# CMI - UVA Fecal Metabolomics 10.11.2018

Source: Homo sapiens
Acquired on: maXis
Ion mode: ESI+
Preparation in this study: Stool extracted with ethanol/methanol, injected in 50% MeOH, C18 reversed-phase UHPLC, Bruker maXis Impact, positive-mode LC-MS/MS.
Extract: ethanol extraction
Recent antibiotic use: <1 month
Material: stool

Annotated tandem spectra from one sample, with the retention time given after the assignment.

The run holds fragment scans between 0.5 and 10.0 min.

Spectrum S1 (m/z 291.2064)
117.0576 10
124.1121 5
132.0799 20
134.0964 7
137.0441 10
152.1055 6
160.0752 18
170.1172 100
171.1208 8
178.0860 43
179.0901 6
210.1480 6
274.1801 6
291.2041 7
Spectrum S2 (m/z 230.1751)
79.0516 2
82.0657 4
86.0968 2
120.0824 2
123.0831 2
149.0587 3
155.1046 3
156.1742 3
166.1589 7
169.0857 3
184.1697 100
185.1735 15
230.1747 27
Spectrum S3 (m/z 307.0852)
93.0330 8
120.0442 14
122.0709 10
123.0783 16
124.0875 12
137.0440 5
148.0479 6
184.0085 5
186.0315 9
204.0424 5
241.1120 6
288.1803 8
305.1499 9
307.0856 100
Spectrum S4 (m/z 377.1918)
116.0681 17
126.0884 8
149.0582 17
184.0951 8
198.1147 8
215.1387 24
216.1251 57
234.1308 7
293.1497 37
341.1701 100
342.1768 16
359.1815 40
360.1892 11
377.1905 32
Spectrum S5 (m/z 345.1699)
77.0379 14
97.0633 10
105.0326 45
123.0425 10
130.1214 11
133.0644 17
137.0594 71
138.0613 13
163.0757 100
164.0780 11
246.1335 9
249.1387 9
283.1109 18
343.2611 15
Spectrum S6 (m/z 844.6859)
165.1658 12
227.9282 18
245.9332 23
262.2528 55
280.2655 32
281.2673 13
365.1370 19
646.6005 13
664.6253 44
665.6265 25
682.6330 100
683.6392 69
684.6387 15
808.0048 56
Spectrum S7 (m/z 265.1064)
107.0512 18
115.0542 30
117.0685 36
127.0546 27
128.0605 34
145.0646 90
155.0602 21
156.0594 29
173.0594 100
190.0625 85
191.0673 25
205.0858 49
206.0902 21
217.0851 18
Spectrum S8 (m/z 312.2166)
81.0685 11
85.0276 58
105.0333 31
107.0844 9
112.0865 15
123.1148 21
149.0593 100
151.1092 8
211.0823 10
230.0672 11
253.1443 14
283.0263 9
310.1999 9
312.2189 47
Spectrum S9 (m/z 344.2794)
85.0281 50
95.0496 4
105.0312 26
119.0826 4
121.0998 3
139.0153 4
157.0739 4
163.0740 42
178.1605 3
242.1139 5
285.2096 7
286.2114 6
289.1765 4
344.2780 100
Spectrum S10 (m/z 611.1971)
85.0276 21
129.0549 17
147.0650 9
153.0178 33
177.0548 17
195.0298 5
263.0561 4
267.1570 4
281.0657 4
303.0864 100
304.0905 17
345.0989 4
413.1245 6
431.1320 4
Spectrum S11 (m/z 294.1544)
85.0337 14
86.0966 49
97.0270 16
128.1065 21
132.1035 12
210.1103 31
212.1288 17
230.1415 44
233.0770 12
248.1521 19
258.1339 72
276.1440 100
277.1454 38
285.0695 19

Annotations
S1 (291.2064): Tentative composition C17H27N2O2+. Confidence 0.81. RT 3.0 min.
Annotated peaks: 124.1121 C8H14N+ | 132.0799 C9H10N+ | 134.0964 C9H12N+ | 160.0752 C10H10NO+ | 170.1172 C9H16NO2+ | 178.0860 C10H12NO2+ | 210.1480 C12H20NO2+ | 274.1801 C17H24NO2+ | 291.2041 C17H27N2O2+ (precursor)
S2 (230.1751): Ion C12H24NO3+, likely [M+H]+ of C12H23NO3; structure open. Confidence 0.94. RT 2.9 min.
Annotated peaks: 82.0657 C5H8N+ | 166.1589 C11H20N+ | 184.1697 C11H22NO+ | 230.1747 C12H24NO3+ (precursor)
S3 (307.0852): Ion C13H15N4O3S+, likely [M+H]+ of C13H14N4O3S; structure open. Likely class: Benzene and substituted derivatives. RT 2.8 min.
Annotated peaks: 93.0330 C6H5O+ | 120.0442 C7H6NO+ | 122.0709 C6H8N3+ | 123.0783 C6H9N3+• | 186.0315 C11H6O3+• | 307.0856 C13H15N4O3S+ (precursor)
Chance of each structure for C13H14N4O3S [M+H]+: formylsulfamethin, Cc1cc(NS(=O)(=O)c2ccc(NC=O)cc2)nc(C)n1: 0.22 | Cc1cc(C)nc(NS(=O)(=O)c2ccc(NC=O)cc2)n1: 0.12 | C=Nc1ccc(S(=O)(=O)Nc2nc(C)cc(C)n2)cc1O (in silico): 0.08 | 4-[(4,6-dimethylpyrimidin-2-yl)sulfamoyl]benzamide, Cc1cc(C)nc(NS(=O)(=O)c2ccc(C(N)=O)cc2)n1: 0.05 | something else: 0.53
S4 (377.1918): Ion C16H29N2O8+, likely [M+H]+ of C16H28N2O8; structure open. RT 2.5 min.
Annotated peaks: 215.1387 C10H19N2O3+ | 216.1251 C13H16N2O+• | 293.1497 C15H21N2O4+ | 341.1701 C16H25N2O6+ | 342.1768 C16H26N2O6+• | 359.1815 C16H27N2O7+ | 360.1892 C16H28N2O7+• | 377.1905 C16H29N2O8+ (precursor)
Chance of each structure for C16H28N2O8 [M+H]+: CC(C)C(NCC(=O)C(O)C(O)C(O)CO)C(=O)N1CCCC1C(=O)O (in silico): 0.11 | something else: 0.89
S5 (345.1699): Ion formula C20H25O5+; adduct and structure open. RT 3.1 min.
Annotated peaks: 77.0379 C6H5+ | 105.0326 C7H5O+ | 133.0644 C9H9O+ | 137.0594 C8H9O2+ | 163.0757 C10H11O2+
S6 (844.6859): Ion C48H94NO10+, likely [M+H]+ of C48H93NO10; structure open. RT 8.8 min.
Annotated peaks: 262.2528 C18H32N+ | 646.6005 C46H78O+• | 682.6330 C42H84NO5+
S7 (265.1064): Ion formula C14H17O5+; adduct and structure open. RT 3.2 min.
Annotated peaks: 115.0542 C9H7+ | 117.0685 C9H9+ | 127.0546 C10H7+ | 145.0646 C10H9O+ | 173.0594 C11H9O2+ | 190.0625 C11H10O3+• | 205.0858 C12H13O3+ | 217.0851 C13H13O3+
Chance of each structure: COC(=O)C=CC=Cc1cc(OC)c(O)c(OC)c1 as [M+H]+: 0.06 | COc1cc(C2OCC3C(O)OCC23)cc(OC)c1O as [M+H-H2O]+: 0.05 | something else: 0.89
S8 (312.2166): Ion formula C17H30NO4+; adduct and structure open. RT 3.1 min.
Annotated peaks: 85.0276 C4H5O2+ | 105.0333 C7H5O+ | 107.0844 C8H11+ | 149.0593 C9H9O2+ | 312.2189 C17H30NO4+ (precursor)
S9 (344.2794): Ion formula C19H38NO4+; adduct and structure open. Likely class: Fatty Acyls. RT 4.2 min.
Annotated peaks: 85.0281 C4H5O2+ | 95.0496 C6H7O+ | 163.0740 C10H11O2+ | 344.2780 C19H38NO4+ (precursor)
S10 (611.1971): [M+H]+, C28H34O15, O(c1cc(O)c2c(c1)OC(c1ccc(OC)c(O)c1)CC2=O)C1OC(COC2OC(C)C(O)C(O)C2O)C(O)C(O)C1O, Hesperidin [level 2] The isomer 7-[(2-O-alpha-L-Rhamnopyranosyl-beta-D-glucopyranosyl)oxy]-4',5-dihydroxy-3'-methoxyflavanone (COc1cc(C2CC(=O)c3c(O)cc(OC4OC(CO)C(O)C(O)C4OC4OC(C)C(O)C(O)C4O)cc3O2)ccc1O) fits about as well. Class: Phenylpropanoids and polyketides > Flavonoids. RT 3.0 min.
Annotated peaks: 85.0276 C4H5O2+ | 129.0549 C6H9O3+ | 153.0178 C7H5O4+ | 177.0548 C10H9O3+ | 281.0657 C13H13O7+ | 303.0864 C16H15O6+ | 431.1320 C22H23O9+
S11 (294.1544): Ion formula C12H24NO7+; adduct and structure open. Confidence 1.00. RT 1.1 min.
Annotated peaks: 86.0966 C5H12N+ | 128.1065 C7H14NO+ | 258.1339 C12H20NO5+ | 276.1440 C12H22NO6+
